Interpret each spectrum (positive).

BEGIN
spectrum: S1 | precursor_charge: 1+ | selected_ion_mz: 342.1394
342.1395 93 "precursor"
324.1287 51 "C12H22NO9+ loss of H2O"
306.1179 100 "C12H20NO8+ loss of 2 H2O"
288.1075 38 "C12H18NO7+ loss of 3 H2O"
270.0978 6 "C12H16NO6+ loss of H8O4"
240.0863 25 "C11H14NO5+ loss of CH10O5"
228.0869 7 "C10H14NO5+ loss of C2H10O5"
216.0866 3
204.0869 3
186.0763 8 "C8H12NO4+ loss of C4H12O6"
180.0655 5 "C9H10NO3+ loss of C3H14O7"
179.9818 3
174.0761 36 "C7H12NO4+ loss of C5H12O6"
168.0659 3
162.0759 29 "C6H12NO4+ loss of C6H12O6"
156.0656 10 "C7H10NO3+ loss of C5H14O7"
144.0657 18 "C6H10NO3+ loss of C6H14O7"
138.0551 8 "C7H8NO2+"
127.0392 17 "C6H7O3+"
126.0552 9 "C6H8NO2+"
115.0394 3
110.0603 3
97.0288 12 "C5H5O2+"
96.0450 10 "C5H6NO+"
85.0290 11 "C4H5O2+"
84.0450 9 "C4H6NO+"
81.0342 7 "C5H5O+"
69.0343 8 "C4H5O+"
END
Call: C12H24NO10+; most likely C12H23NO10 as [M+H]+. No structure assigned. Energy setting: 27.5.

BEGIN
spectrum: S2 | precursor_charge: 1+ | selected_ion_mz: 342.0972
342.0971 100 "precursor"
327.0723 2
312.0859 1
310.0708 4 "C17H12NO5+ loss of CH4O"
309.0617 2
298.1073 40 "C17H16NO4+ loss of CO2"
283.0836 4
282.0745 1
281.0682 3
270.1125 1
268.0968 9 "C16H14NO3+ loss of C2H2O3"
257.0680 7 "C14H11NO4+•"
255.0888 1
254.0809 3 "C15H12NO3+ loss of C3H4O3"
240.0668 1
239.0938 4
238.0864 1
228.0657 1
225.0783 10 "C14H11NO2+•"
224.0692 1
END
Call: C18H16NO6+; most likely C18H15NO6 as [M+H]+. No structure assigned. Energy setting: 27.5.

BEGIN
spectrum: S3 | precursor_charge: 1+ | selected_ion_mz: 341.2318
341.2338 100 "precursor"
279.2311 20 "C18H31O2+ loss of CH2O3"
233.2259 12 "C17H29+ loss of C2H4O5"
163.1488 9 "C12H19+ loss of C7H14O5"
149.1325 20 "C11H17+ loss of C8H16O5"
147.1172 6 "C11H15+ loss of C8H18O5"
137.1328 7 "C10H17+"
135.1169 18 "C10H15+"
133.1007 5 "C10H13+"
123.1170 19 "C9H15+"
121.1012 29 "C9H13+"
113.0966 7 "C7H13O+"
109.1016 25 "C8H13+"
107.0860 29 "C8H11+"
105.0707 6 "C8H9+"
97.1017 11 "C7H13+"
95.0860 56 "C7H11+"
93.0703 47 "C7H9+"
91.0548 4 "C7H7+"
85.1019 10 "C6H13+"
83.0861 13 "C6H11+"
81.0706 71 "C6H9+"
79.0549 22 "C6H7+"
71.0863 9 "C5H11+"
69.0707 27 "C5H9+"
67.0551 62 "C5H7+"
57.0707 14 "C4H9+"
55.0551 16 "C4H7+"
END
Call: The ion is C19H33O5+. Energy setting: 27.5.

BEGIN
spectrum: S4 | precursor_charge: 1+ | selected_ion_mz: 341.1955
323.1857 14 "C18H27O5+ loss of H2O"
285.1337 29 "C14H21O6+ loss of C4H8"
267.1221 73 "C14H19O5+ loss of C4H10O"
241.1431 49 "C13H21O4+ loss of C5H8O2"
223.1317 20
163.1117 59 "C11H15O+ loss of C7H14O5"
159.1168 14 "C12H15+ loss of C6H14O6"
149.0596 61 "C9H9O2+ loss of C9H20O4"
145.1014 16 "C11H13+ loss of C7H16O6"
135.1167 16 "C10H15+"
133.1012 13 "C10H13+"
123.0806 14 "C8H11O+"
109.1016 18 "C8H13+"
107.0859 17 "C8H11+"
107.0495 100 "C7H7O+"
105.0704 16 "C8H9+"
101.0601 12 "C5H9O2+"
95.0861 36 "C7H11+"
95.0498 17 "C6H7O+"
93.0704 28 "C7H9+"
83.0499 27 "C5H7O+"
81.0705 52 "C6H9+"
81.0342 33 "C5H5O+"
79.0548 14 "C6H7+"
71.0499 26 "C4H7O+"
67.0550 32 "C5H7+"
61.0404 14
55.0551 13 "C4H7+"
END
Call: The ion is C18H29O6+. Energy setting: 27.5.

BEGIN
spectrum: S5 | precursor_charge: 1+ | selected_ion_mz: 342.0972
342.0971 100 "precursor"
327.0723 2
312.0859 1
310.0708 4 "C17H12NO5+ loss of CH4O"
309.0617 2
298.1073 40 "C17H16NO4+ loss of CO2"
283.0836 4
282.0745 1
281.0682 3
270.1125 1
268.0968 9 "C16H14NO3+ loss of C2H2O3"
257.0680 7 "C14H11NO4+•"
255.0888 1
254.0809 3 "C15H12NO3+ loss of C3H4O3"
240.0668 1
239.0938 4
238.0864 1
228.0657 1
225.0783 10 "C14H11NO2+•"
224.0692 1
END
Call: C18H16NO6+; most likely C18H15NO6 as [M+H]+. No structure assigned. Energy setting: 27.5.

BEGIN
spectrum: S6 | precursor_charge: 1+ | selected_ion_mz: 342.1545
342.1547 100 "precursor"
319.2350 1
280.8203 1
180.1020 87 "C10H14NO2+ loss of C6H10O5"
178.0862 2
163.0753 77 "C10H11O2+ loss of C6H13NO5"
151.0753 2
148.9178 1
145.0648 41 "C10H9O+ loss of C6H15NO6"
137.0600 9 "C8H9O2+"
127.0391 6 "C6H7O3+"
117.0703 13 "C9H9+"
109.0286 1
99.0441 1
97.0290 7 "C5H5O2+"
91.0395 1
87.0448 1
85.0291 17 "C4H5O2+"
81.0341 1
73.0293 1
69.0343 6 "C4H5O+"
END
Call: C16H24NO7+; most likely C16H23NO7 as [M+H]+. No structure assigned. Energy setting: 27.5.
Ranked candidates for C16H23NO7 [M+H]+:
- CC1c2cc(O)c(O)cc2CCN1C1(CO)OCC(O)C(O)C1O: 10%
- CC1NCCc2cc(O)c(OC3OC(CO)C(O)C(O)C3O)cc21 (in silico): 3%
- other: 87%

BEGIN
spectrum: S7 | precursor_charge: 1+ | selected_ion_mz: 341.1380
341.1383 15 "precursor"
323.1278 7 "C20H19O4+ loss of H2O"
311.1281 21 "C19H19O4+ loss of CH2O"
309.1122 3
292.1094 5
291.1022 9 "C19H15O3+ loss of CH6O2"
279.1015 9 "C18H15O3+ loss of C2H6O2"
277.0863 2
263.1064 2
259.0758 5 "C18H11O2+ loss of C2H10O3"
251.1068 20 "C17H15O2+ loss of C3H6O3"
248.0827 2
247.0753 6 "C17H11O2+ loss of C3H10O3"
231.0804 6 "C17H11O+ loss of C3H10O4"
219.0804 14 "C16H11O+ loss of C4H10O4"
203.0857 5 "C16H11+ loss of C4H10O5"
199.0750 9 "C13H11O2+ loss of C7H10O3"
191.0851 8 "C15H11+ loss of C5H10O5"
187.0755 14 "C12H11O2+ loss of C8H10O3"
175.0755 28 "C11H11O2+ loss of C9H10O3"
167.0706 5 "C9H11O3+ loss of C11H10O2"
161.0598 12 "C10H9O2+ loss of C10H12O3"
147.0808 2
137.0598 100 "C8H9O2+"
133.0652 5 "C9H9O+"
129.0701 5 "C10H9+"
122.0366 3
105.0704 5 "C8H9+"
END
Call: The ion is C20H21O5+. Energy setting: 27.5.

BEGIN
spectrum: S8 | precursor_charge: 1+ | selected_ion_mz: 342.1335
342.1337 100 "precursor"
327.1091 5 "C18H17NO5+•"
326.1024 7 "C18H16NO5+ loss of CH4"
325.2583 1
314.1385 1 "C18H20NO4+ loss of CO"
312.1225 1 "C18H18NO4+ loss of CH2O"
298.1073 3 "C17H16NO4+ loss of C2H4O"
297.1121 10 "C18H17O4+ loss of CH3NO"
296.1280 1 "C18H18NO3+ loss of CH2O2"
284.1287 1 "C17H18NO3+ loss of C2H2O2"
282.0885 4 "C17H14O4+•"
281.1073 1
267.1017 1 "C17H15O3+ loss of C2H5NO2"
265.0858 9 "C17H13O3+ loss of C2H7NO2"
237.0904 3 "C16H13O2+ loss of C3H7NO3"
222.0675 1
219.0805 1 "C16H11O+ loss of C3H9NO4"
207.0814 1 "C15H11O+ loss of C4H9NO4"
205.1093 3 "C12H15NO2+•"
205.0648 1 "C15H9O+ loss of C4H11NO4"
204.1024 1 "C12H14NO2+ loss of C7H6O3"
190.0862 1 "C11H12NO2+ loss of C8H8O3"
189.0789 2 "C11H11NO2+•"
176.0710 1 "C10H10NO2+ loss of C9H10O3"
165.0912 1 "C10H13O2+ loss of C9H7NO3"
159.1044 1
58.0661 7 "C3H8N+"
END
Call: The ion is C19H20NO5+. Energy setting: 27.5.

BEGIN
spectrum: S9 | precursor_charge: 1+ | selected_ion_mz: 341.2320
341.2347 8 "precursor"
324.2621 8
323.2772 11
306.2502 9
305.2110 16 "C19H29O3+ loss of 2 H2O"
181.1223 100 "C11H17O2+ loss of C8H16O3"
165.1271 11 "C11H17O+ loss of C8H16O4"
149.0964 13 "C10H13O+ loss of C9H20O4"
131.0857 15 "C10H11+"
123.0807 8 "C8H11O+"
121.1014 19 "C9H13+"
121.0651 13 "C8H9O+"
111.0447 16 "C6H7O2+"
109.0652 7 "C7H9O+"
107.0858 9 "C8H11+"
105.0704 8 "C8H9+"
99.0809 7 "C6H11O+"
97.0289 14 "C5H5O2+"
95.0860 15 "C7H11+"
95.0495 8 "C6H7O+"
93.0704 22 "C7H9+"
81.0706 20 "C6H9+"
79.0549 12 "C6H7+"
71.0863 15 "C5H11+"
69.0708 10 "C5H9+"
67.0551 11 "C5H7+"
57.0708 10 "C4H9+"
55.0551 9 "C4H7+"
END
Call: The ion is C19H33O5+. Energy setting: 27.5.

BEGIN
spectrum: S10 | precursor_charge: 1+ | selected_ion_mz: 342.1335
342.1330 100 "precursor"
327.1085 1
324.1228 8 "C19H18NO4+ loss of H2O"
311.0915 2 "C18H15O5+ loss of CH5N"
299.1259 2
297.1123 18 "C18H17O4+ loss of CH3NO"
293.0809 4 "C18H13O4+ loss of CH7NO"
282.0887 6 "C17H14O4+•"
275.0706 6 "C18H11O3+ loss of CH9NO2"
265.0861 20 "C17H13O3+ loss of C2H7NO2"
253.0857 2 "C16H13O3+ loss of C3H7NO2"
247.0756 4 "C17H11O2+ loss of C2H9NO3"
237.0915 5 "C16H13O2+ loss of C3H7NO3"
235.0755 2 "C16H11O2+ loss of C3H9NO3"
222.0675 2
219.0808 2 "C16H11O+ loss of C3H9NO4"
207.0813 1 "C15H11O+ loss of C4H9NO4"
206.0814 9 "C11H12NO3+ loss of C8H8O2"
192.1022 1 "C11H14NO2+ loss of C8H6O3"
190.0863 6 "C11H12NO2+ loss of C8H8O3"
189.0785 28 "C11H11NO2+•"
188.0707 27 "C11H10NO2+ loss of C8H10O3"
178.0869 3 "C10H12NO2+ loss of C9H8O3"
163.0392 2 "C9H7O3+ loss of C10H13NO2"
149.0600 7 "C9H9O2+ loss of C10H11NO3"
137.0599 2 "C8H9O2+"
135.0442 7 "C8H7O2+"
58.0661 25 "C3H8N+"
END
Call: C19H20NO5+; most likely C19H19NO5 as [M+H]+. No structure assigned. Energy setting: 27.5.
Ranked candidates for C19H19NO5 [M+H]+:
- CN1CCc2cc3c(cc2C(=O)Cc2ccc(O)c(O)c2C1)OCO3: 7%
- CN1CCc2cc(O)c(O)cc2C(=O)Cc2ccc3c(c2C1)OCO3: 4%
- other: 89%

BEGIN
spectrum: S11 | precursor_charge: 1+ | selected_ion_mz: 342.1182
342.1180 17 "precursor"
226.1063 1
208.0969 2
180.0988 4
180.0655 100 "C9H10NO3+ loss of C6H10O5"
178.0501 3
162.0551 1
137.0596 9 "C8H9O2+"
125.0474 3
120.0445 3
117.0909 1
112.0508 5
97.0289 2
85.0291 2
END
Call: Level 4: C15H20NO8+. Energy setting: 27.5.

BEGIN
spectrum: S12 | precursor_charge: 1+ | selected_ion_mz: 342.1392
342.1395 77 "precursor"
324.1295 47 "C12H22NO9+ loss of H2O"
306.1182 100 "C12H20NO8+ loss of 2 H2O"
288.1079 32 "C12H18NO7+ loss of 3 H2O"
270.0970 7 "C12H16NO6+ loss of H8O4"
240.0867 24 "C11H14NO5+ loss of CH10O5"
228.0872 6 "C10H14NO5+ loss of C2H10O5"
216.0878 5 "C9H14NO5+ loss of C3H10O5"
198.0771 3
186.0766 8 "C8H12NO4+ loss of C4H12O6"
180.0658 3
174.0760 34 "C7H12NO4+ loss of C5H12O6"
168.0658 5 "C8H10NO3+ loss of C4H14O7"
162.0761 27 "C6H12NO4+ loss of C6H12O6"
156.0655 13 "C7H10NO3+ loss of C5H14O7"
144.0655 17 "C6H10NO3+ loss of C6H14O7"
138.0555 8 "C7H8NO2+"
127.0391 14 "C6H7O3+"
126.0554 8 "C6H8NO2+"
110.0606 3
99.0446 5 "C5H7O2+"
97.0291 9 "C5H5O2+"
96.0453 9 "C5H6NO+"
85.0291 11 "C4H5O2+"
84.0453 7 "C4H6NO+"
81.0343 3
72.0453 3
69.0344 6 "C4H5O+"
END
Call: C12H24NO10+; most likely C12H23NO10 as [M+H]+. No structure assigned. Energy setting: 27.5.

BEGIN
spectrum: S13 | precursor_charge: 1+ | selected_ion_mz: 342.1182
342.1160 5 "precursor"
180.1006 2
180.0656 100 "C9H10NO3+ loss of C6H10O5"
137.0598 12 "C8H9O2+"
119.0493 1
85.0291 3
END
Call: Formula only (level 4): ion C15H20NO8+; adduct uncertain. Energy setting: 27.5.

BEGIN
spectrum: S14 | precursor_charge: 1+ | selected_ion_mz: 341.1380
341.1383 15 "precursor"
323.1278 7 "C20H19O4+ loss of H2O"
311.1281 21 "C19H19O4+ loss of CH2O"
309.1122 3
292.1094 5
291.1022 9 "C19H15O3+ loss of CH6O2"
279.1015 9 "C18H15O3+ loss of C2H6O2"
277.0863 2
263.1064 2
259.0758 5 "C18H11O2+ loss of C2H10O3"
251.1068 20 "C17H15O2+ loss of C3H6O3"
248.0827 2
247.0753 6 "C17H11O2+ loss of C3H10O3"
231.0804 6 "C17H11O+ loss of C3H10O4"
219.0804 14 "C16H11O+ loss of C4H10O4"
203.0857 5 "C16H11+ loss of C4H10O5"
199.0750 9 "C13H11O2+ loss of C7H10O3"
191.0851 8 "C15H11+ loss of C5H10O5"
187.0755 14 "C12H11O2+ loss of C8H10O3"
175.0755 28 "C11H11O2+ loss of C9H10O3"
167.0706 5 "C9H11O3+ loss of C11H10O2"
161.0598 12 "C10H9O2+ loss of C10H12O3"
147.0808 2
137.0598 100 "C8H9O2+"
133.0652 5 "C9H9O+"
129.0701 5 "C10H9+"
122.0366 3
105.0704 5 "C8H9+"
END
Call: The ion is C20H21O5+. Energy setting: 27.5.

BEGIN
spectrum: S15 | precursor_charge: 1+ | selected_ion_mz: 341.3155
341.3160 100 "precursor"
323.3056 41 "C20H39N2O+ loss of H2O"
306.2797 7 "C20H36NO+ loss of H2O + NH3"
297.2901 12 "C18H37N2O+ loss of C2H4O"
280.2635 24 "C18H34NO+ loss of C2H7NO"
255.2424 7 "C15H31N2O+ loss of C5H10O"
241.2273 19 "C14H29N2O+ loss of C6H12O"
238.2161 7 "C15H28NO+ loss of C5H13NO"
227.2121 5 "C13H27N2O+ loss of C7H14O"
224.2005 27 "C14H26NO+ loss of C6H15NO"
214.1801 7 "C12H24NO2+ loss of C8H17N"
210.1855 8 "C13H24NO+ loss of C7H17NO"
128.1435 10 "C8H18N+"
123.1172 5 "C9H15+"
111.0808 4 "C7H11O+"
109.1016 11 "C8H13+"
107.0859 6 "C8H11+"
97.1016 9 "C7H13+"
95.0860 25 "C7H11+"
85.0655 5 "C5H9O+"
83.0862 13 "C6H11+"
81.0706 19 "C6H9+"
71.0864 6 "C5H11+"
70.0659 4 "C4H8N+"
69.0707 14 "C5H9+"
67.0550 9 "C5H7+"
57.0709 7 "C4H9+"
55.0551 5 "C4H7+"
END
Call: Best ion formula, uncertain: C20H41N2O2+. Energy setting: 27.5.

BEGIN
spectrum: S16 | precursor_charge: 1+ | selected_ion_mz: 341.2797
341.2795 100 "precursor"
324.2533 87 "C19H34NO3+ loss of NH3"
306.2425 11 "C19H32NO2+ loss of H2O + NH3"
289.2156 19
280.2630 9 "C18H34NO+ loss of CH3NO2"
261.2218 14 "C18H29O+ loss of CH8N2O2"
260.2376 12 "C18H30N+ loss of CH7NO3"
212.1651 10 "C12H22NO2+ loss of C7H15NO"
171.1495 16 "C9H19N2O+ loss of C10H18O2"
156.1017 8 "C8H14NO2+ loss of C11H23NO"
154.1226 43 "C9H16NO+ loss of C10H21NO2"
149.1326 24 "C11H17+ loss of C8H20N2O3"
147.1167 10 "C11H15+ loss of C8H22N2O3"
139.0753 14 "C8H11O2+"
135.1167 12 "C10H15+"
133.1010 9 "C10H13+"
121.1013 15 "C9H13+"
119.0854 9 "C9H11+"
109.1016 28 "C8H13+"
107.0859 14 "C8H11+"
97.1015 10 "C7H13+"
95.0862 40 "C7H11+"
93.0703 20 "C7H9+"
83.0862 25 "C6H11+"
81.0706 44 "C6H9+"
79.0549 9 "C6H7+"
69.0706 14 "C5H9+"
67.0551 29 "C5H7+"
END
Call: The ion is C19H37N2O3+. Energy setting: 27.5.

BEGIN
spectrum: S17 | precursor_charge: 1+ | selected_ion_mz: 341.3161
341.3170 50 "precursor"
324.2902 34 "C20H38NO2+ loss of NH3"
323.2321 13
296.2940 11 "C19H38NO+ loss of CH3NO"
296.2591 57 "C18H34NO2+ loss of C2H7N"
279.2320 10
233.2260 9 "C17H29+ loss of C3H12N2O2"
186.2216 34 "C12H28N+ loss of C8H13NO2"
171.1493 33 "C9H19N2O+ loss of C11H22O"
156.1020 42 "C8H14NO2+ loss of C12H27N"
154.1227 100 "C9H16NO+ loss of C11H25NO"
139.0755 12 "C8H11O2+"
138.0915 20 "C8H12NO+"
135.1173 9 "C10H15+"
121.1015 14 "C9H13+"
111.0808 15 "C7H11O+"
110.0970 19 "C7H12N+"
109.1015 18 "C8H13+"
107.0860 10 "C8H11+"
97.1018 10 "C7H13+"
95.0862 17 "C7H11+"
93.0705 12 "C7H9+"
83.0863 17 "C6H11+"
81.0705 17 "C6H9+"
71.0864 20 "C5H11+"
69.0707 13 "C5H9+"
67.0551 12 "C5H7+"
57.0708 25 "C4H9+"
END
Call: Best ion formula, uncertain: C20H41N2O2+. Energy setting: 27.5.

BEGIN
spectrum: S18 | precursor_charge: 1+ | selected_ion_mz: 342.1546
342.1562 90 "precursor"
324.1438 27 "C16H22NO6+ loss of H2O"
324.1088 10
226.1071 49 "C11H16NO4+ loss of C5H8O3"
208.0967 63 "C11H14NO3+ loss of C5H10O4"
208.0603 11 "C10H10NO4+ loss of C6H14O3"
198.1126 19 "C10H16NO3+ loss of C6H8O4"
180.1017 93 "C10H14NO2+ loss of C6H10O5"
180.0658 12 "C9H10NO3+ loss of C7H14O4"
164.1069 12 "C10H14NO+ loss of C6H10O6"
152.1071 12 "C9H14NO+ loss of C7H10O6"
138.0550 27 "C7H8NO2+"
127.0390 7 "C6H7O3+"
126.0915 11 "C7H12NO+"
125.0473 100 "C6H7NO2+•"
121.0651 79 "C8H9O+"
120.0446 54 "C7H6NO+"
110.0605 12 "C6H8NO+"
108.0452 11 "C6H6NO+"
99.0445 18 "C5H7O2+"
97.0290 31 "C5H5O2+"
85.0292 7 "C4H5O2+"
83.0499 14 "C5H7O+"
82.0658 15 "C5H8N+"
81.0343 11 "C5H5O+"
72.0816 25 "C4H10N+"
70.0659 14 "C4H8N+"
55.0187 11 "C3H3O+"
END
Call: The ion is C16H24NO7+. Energy setting: 27.5.

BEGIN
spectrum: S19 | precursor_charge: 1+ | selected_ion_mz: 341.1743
341.1742 62 "precursor"
323.1642 49 "C21H23O3+ loss of H2O"
267.1010 49 "C17H15O3+ loss of C4H10O"
259.0965 22 "C15H15O4+ loss of C6H10"
257.1170 51 "C16H17O3+ loss of C5H8O"
241.0857 42 "C15H13O3+ loss of C6H12O"
239.1066 11 "C16H15O2+ loss of C5H10O2"
227.0697 23 "C14H11O3+ loss of C7H14O"
215.0701 18 "C13H11O3+ loss of C8H14O"
203.0703 25 "C12H11O3+ loss of C9H14O"
202.0630 10
201.0544 62 "C12H9O3+ loss of C9H16O"
189.0543 10 "C11H9O3+ loss of C10H16O"
173.0598 16 "C11H9O2+ loss of C10H16O2"
121.1014 12 "C9H13+"
119.0857 5 "C9H11+"
109.1016 21 "C8H13+"
95.0861 11 "C7H11+"
93.0703 5 "C7H9+"
85.0654 100 "C5H9O+"
83.0863 4 "C6H11+"
83.0498 12 "C5H7O+"
81.0705 26 "C6H9+"
79.0548 9 "C6H7+"
69.0706 13 "C5H9+"
67.0551 41 "C5H7+"
57.0708 5 "C4H9+"
55.0550 10 "C4H7+"
END
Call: The ion is C21H25O4+. Energy setting: 27.5.

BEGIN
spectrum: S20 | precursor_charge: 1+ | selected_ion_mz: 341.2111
341.2103 100 "precursor"
334.0706 6
328.1268 7
309.1839 45 "C21H25O2+ loss of CH4O"
299.2005 16 "C20H27O2+ loss of C2H2O"
291.1748 12 "C21H23O+ loss of CH6O2"
267.1741 16 "C19H23O+ loss of C3H6O2"
249.1638 14 "C19H21+ loss of C3H8O3"
193.0501 11
175.1117 39 "C12H15O+ loss of C10H14O2"
161.0963 25 "C11H13O+ loss of C11H16O2"
159.0806 8 "C11H11O+ loss of C11H18O2"
157.1014 17 "C12H13+ loss of C10H16O3"
147.0807 41 "C10H11O+ loss of C12H18O2"
135.0808 12 "C9H11O+"
133.1015 26 "C10H13+"
131.0856 7 "C10H11+"
129.0701 12 "C10H9+"
121.0647 13 "C8H9O+"
119.0857 14 "C9H11+"
109.0651 6 "C7H9O+"
107.0861 14 "C8H11+"
105.0701 22 "C8H9+"
95.0859 7 "C7H11+"
93.0705 11 "C7H9+"
81.0705 17 "C6H9+"
79.0550 7 "C6H7+"
67.0551 11 "C5H7+"
END
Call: The ion is C22H29O3+. Energy setting: 27.5.
Ranked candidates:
- Canrenoic acid, CC12CCC(=O)C=C1C=CC1C2CCC2(C)C1CCC2(O)CCC(=O)O as [M+H-H2O]+: 13%
- COC(=O)C=C(C)C=CC=C(C)C=CC1=C(C)C(=C=O)CCC1(C)C as [M+H]+: 3%
- other: 84%

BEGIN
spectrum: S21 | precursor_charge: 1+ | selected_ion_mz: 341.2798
341.2796 100 "precursor"
324.2534 93 "C19H34NO3+ loss of NH3"
307.2259 9
306.2425 11 "C19H32NO2+ loss of H2O + NH3"
289.2159 23
261.2216 12 "C18H29O+ loss of CH8N2O2"
260.2372 14 "C18H30N+ loss of CH7NO3"
212.1648 12 "C12H22NO2+ loss of C7H15NO"
171.1495 13 "C9H19N2O+ loss of C10H18O2"
161.1324 11 "C12H17+ loss of C7H20N2O3"
154.1229 41 "C9H16NO+ loss of C10H21NO2"
149.1325 28 "C11H17+ loss of C8H20N2O3"
147.1170 11 "C11H15+ loss of C8H22N2O3"
139.0754 10 "C8H11O2+"
137.0594 10 "C8H9O2+"
135.1169 11 "C10H15+"
123.1171 13 "C9H15+"
121.1016 14 "C9H13+"
111.0809 10 "C7H11O+"
109.1016 25 "C8H13+"
107.0860 12 "C8H11+"
97.1016 12 "C7H13+"
95.0861 52 "C7H11+"
93.0703 16 "C7H9+"
83.0862 19 "C6H11+"
81.0707 50 "C6H9+"
69.0708 20 "C5H9+"
67.0551 29 "C5H7+"
END
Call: The ion is C19H37N2O3+. Energy setting: 27.5.

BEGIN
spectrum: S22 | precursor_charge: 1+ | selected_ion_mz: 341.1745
341.1741 100 "precursor"
323.1640 22 "C21H23O3+ loss of H2O"
296.2577 16
267.1009 19 "C17H15O3+ loss of C4H10O"
255.1012 46 "C16H15O3+ loss of C5H10O"
253.0861 10 "C16H13O3+ loss of C5H12O"
241.0858 29 "C15H13O3+ loss of C6H12O"
240.0787 9
226.0623 8
215.0702 18 "C13H11O3+ loss of C8H14O"
203.0701 92 "C12H11O3+ loss of C9H14O"
202.0625 10 "C12H10O3+•"
201.0546 43 "C12H9O3+ loss of C9H16O"
198.0674 8
187.0757 8 "C12H11O2+ loss of C9H14O2"
175.0750 9 "C11H11O2+ loss of C10H14O2"
173.0593 16 "C11H9O2+ loss of C10H16O2"
154.1223 10
121.1016 9 "C9H13+"
119.0858 8 "C9H11+"
109.1016 21 "C8H13+"
107.0861 8 "C8H11+"
95.0859 11 "C7H11+"
93.0704 9 "C7H9+"
81.0706 22 "C6H9+"
69.0706 10 "C5H9+"
67.0551 31 "C5H7+"
57.0707 10 "C4H9+"
END
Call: The ion is C21H25O4+. Energy setting: 27.5.

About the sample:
Organism listed for the study: Coptis chinensis
Mass spectrometer: Q Exactive
Project: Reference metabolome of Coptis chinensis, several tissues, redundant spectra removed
